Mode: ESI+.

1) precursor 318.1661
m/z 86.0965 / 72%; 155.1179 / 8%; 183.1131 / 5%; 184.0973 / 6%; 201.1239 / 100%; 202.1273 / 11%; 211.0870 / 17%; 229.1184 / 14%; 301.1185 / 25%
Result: C13H24N3O6+; most likely C13H23N3O6 as [M+H]+. No structure assigned. Confidence 1.00. Observed at 0.7 min.
Possible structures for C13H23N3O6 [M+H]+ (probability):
  0.16 Asp-Ile-Ala, CCC(C)C(NC(=O)C(N)CC(=O)O)C(=O)NC(C)C(=O)O
  0.09 Leu-Asp-Ala, CC(C)CC(N)C(=O)NC(CC(=O)O)C(=O)NC(C)C(=O)O
  0.07 Asp-Leu-Ala, CC(C)CC(NC(=O)C(N)CC(=O)O)C(=O)NC(C)C(=O)O
  0.04 Ile-Asp-Ala, CCC(C)C(N)C(=O)NC(CC(=O)O)C(=O)NC(C)C(=O)O
  0.64 something else
Annotated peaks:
  m/z 86.0965 C5H12N+
  m/z 155.1179 C8H15N2O+
  m/z 183.1131 C9H15N2O2+
  m/z 184.0973 C9H14NO3+
  m/z 201.1239 C9H17N2O3+
  m/z 229.1184 C10H17N2O4+ (C3H7NO2 lost)

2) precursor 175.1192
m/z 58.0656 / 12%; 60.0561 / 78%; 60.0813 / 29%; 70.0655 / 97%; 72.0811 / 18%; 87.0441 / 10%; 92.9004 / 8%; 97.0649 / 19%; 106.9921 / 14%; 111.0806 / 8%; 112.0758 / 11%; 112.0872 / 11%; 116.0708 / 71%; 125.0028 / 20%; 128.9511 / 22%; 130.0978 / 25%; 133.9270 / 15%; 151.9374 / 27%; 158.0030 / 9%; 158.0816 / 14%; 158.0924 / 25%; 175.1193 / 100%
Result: C6H15N4O2+; most likely C6H14N4O2 as [M+H]+. No structure assigned. Confidence 0.94. Observed at 0.4 min.
Possible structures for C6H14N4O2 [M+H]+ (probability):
  0.26 Arginine, NC(N)=NCCCC(N)C(=O)O
  0.74 something else
Annotated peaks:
  m/z 58.0656 C3H8N+
  m/z 60.0813 C3H10N+
  m/z 70.0655 C4H8N+
  m/z 72.0811 C4H10N+
  m/z 87.0441 C4H7O2+ (C2H8N4 lost)
  m/z 112.0872 C5H10N3+ (CH5NO2 lost)
  m/z 116.0708 C5H10NO2+ (CH5N3 lost)
  m/z 130.0978 C5H12N3O+ (CH3NO lost)
  m/z 158.0924 C6H12N3O2+ (NH3 lost)
  m/z 175.1193 precursor

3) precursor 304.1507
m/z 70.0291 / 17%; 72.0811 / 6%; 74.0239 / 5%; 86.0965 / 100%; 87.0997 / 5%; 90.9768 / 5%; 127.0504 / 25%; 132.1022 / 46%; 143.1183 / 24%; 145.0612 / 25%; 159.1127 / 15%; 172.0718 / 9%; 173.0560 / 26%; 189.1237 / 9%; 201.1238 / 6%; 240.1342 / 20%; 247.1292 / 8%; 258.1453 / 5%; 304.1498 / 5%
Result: C12H22N3O6+; most likely C12H21N3O6 as [M+H]+. No structure assigned. Confidence 0.99. Observed at 0.8 min.
Possible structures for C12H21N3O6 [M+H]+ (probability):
  0.12 Asp-Gly-Ile, CCC(C)C(NC(=O)CNC(=O)C(N)CC(=O)O)C(=O)O
  0.05 Asp-Gly-Leu, CC(C)CC(NC(=O)CNC(=O)C(N)CC(=O)O)C(=O)O
  0.03 Gly-Asp-Ile, CCC(C)C(NC(=O)C(CC(=O)O)NC(=O)CN)C(=O)O
  0.80 something else
Annotated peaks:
  m/z 70.0291 C3H4NO+
  m/z 72.0811 C4H10N+
  m/z 74.0239 C2H4NO2+
  m/z 86.0965 C5H12N+
  m/z 127.0504 C5H7N2O2+
  m/z 132.1022 C6H14NO2+
  m/z 143.1183 C7H15N2O+
  m/z 145.0612 C5H9N2O3+
  m/z 159.1127 C7H15N2O2+
  m/z 172.0718 C6H10N3O3+
  m/z 173.0560 C6H9N2O4+
  m/z 189.1237 C8H17N2O3+
  m/z 201.1238 C9H17N2O3+
  m/z 240.1342 C11H18N3O3+ (CH2O2 + H2O lost)
  m/z 247.1292 C10H19N2O5+ (C2H3NO lost)
  m/z 258.1453 C11H20N3O4+ (CH2O2 lost)
  m/z 304.1498 precursor

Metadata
Organism or sample type: Mus musculus
Instrument: Q Exactive
Material: feces
Treatment: mono-colonized with Lactobacillus reuteri
Project: Mono-Colonized GF Reporter Mice
Tags: Germ-free, Mouse
